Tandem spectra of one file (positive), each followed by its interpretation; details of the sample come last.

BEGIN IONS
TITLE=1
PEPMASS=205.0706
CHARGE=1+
87.044 5 C4H7O2+ loss of C4H6O4
89.023 7 C3H5O3+ loss of C5H8O3
98.975 5
101.023 11 C4H5O3+ loss of C4H8O3
103.039 6 C4H7O3+ loss of C4H6O3
115.039 100 C5H7O3+ loss of C3H6O3
129.022 6
143.034 32 C6H7O4+ loss of C2H6O2
143.118 5
147.033 8
159.032 6
161.045 26 C6H9O5+ loss of C2H4O
163.112 6
177.044 20
178.999 5
187.060 23 C8H11O5+ loss of H2O
195.054 7
205.071 27 precursor
END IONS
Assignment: Ion formula C8H13O6+; adduct and structure open. Confidence 1.00. Retention 0.5 min.

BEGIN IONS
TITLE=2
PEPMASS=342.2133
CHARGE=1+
87.044 100 C4H7O2+
89.060 11 C4H9O2+
99.044 2
118.000 2
133.086 4 C6H13O3+
325.185 3
END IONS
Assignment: C14H32NO8+; most likely C14H28O8 as [M+NH4]+. No structure assigned. Confidence 0.97. Retention 2.6 min.
Candidates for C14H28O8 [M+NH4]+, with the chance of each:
formylmethyl hexaethylene glycol, O=CCOCCOCCOCCOCCOCCOCCO (10%)
CC(=O)OCCOCCOCCOCCOCCOCCO (in silico) (3%)
none of these (87%)

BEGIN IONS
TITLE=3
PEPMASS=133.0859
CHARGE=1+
79.054 6 C6H7+ loss of 3 H2O
85.064 4
89.060 100 C4H9O2+ loss of C2H4O
91.054 11
103.054 6
105.070 83
127.072 9
133.085 9 precursor
END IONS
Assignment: Ion formula C6H13O3+; adduct and structure open. May be an in-source fragment. Confidence 0.99. Retention 0.9 min.

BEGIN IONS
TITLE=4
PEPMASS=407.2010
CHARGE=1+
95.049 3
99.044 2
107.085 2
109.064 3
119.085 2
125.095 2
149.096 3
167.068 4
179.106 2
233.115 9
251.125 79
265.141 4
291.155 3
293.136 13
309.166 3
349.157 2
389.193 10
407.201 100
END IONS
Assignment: No annotation. Retention 3.6 min.

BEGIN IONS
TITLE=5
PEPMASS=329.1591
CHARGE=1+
85.029 6 C4H5O2+
107.049 100 C7H7O+
123.044 5 C7H7O2+
131.049 9 C9H7O+ loss of C7H18O6
137.060 5 C8H9O2+ loss of C8H16O5
149.096 16 C10H13O+ loss of C6H12O6
173.059 19 C11H9O2+ loss of C5H16O5
177.055 8 C10H9O3+ loss of C6H16O4
183.033 5
201.043 23
215.106 6 C14H15O2+ loss of C2H10O5
219.053 6
233.082 7
265.110 8
283.122 10
297.076 13
301.133 6
329.159 11 precursor
END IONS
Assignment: C16H25O7+; most likely C16H24O7 as [M+H]+. No structure assigned. Confidence 0.99. Retention 2.6 min.
Candidates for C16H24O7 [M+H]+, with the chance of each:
Rhododendrin, CC(CCc1ccc(O)cc1)OC1OC(CO)C(O)C(O)C1O (41%)
CC(O)CCc1ccc(OC2OC(CO)C(O)C(O)C2O)cc1 (12%)
none of these (47%)

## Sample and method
Study organism: Homo sapiens
MS platform: Q Exactive
Setting: house
Extract: ethanol
Material: surface swab
Project: Homechem LCMS data
Accession: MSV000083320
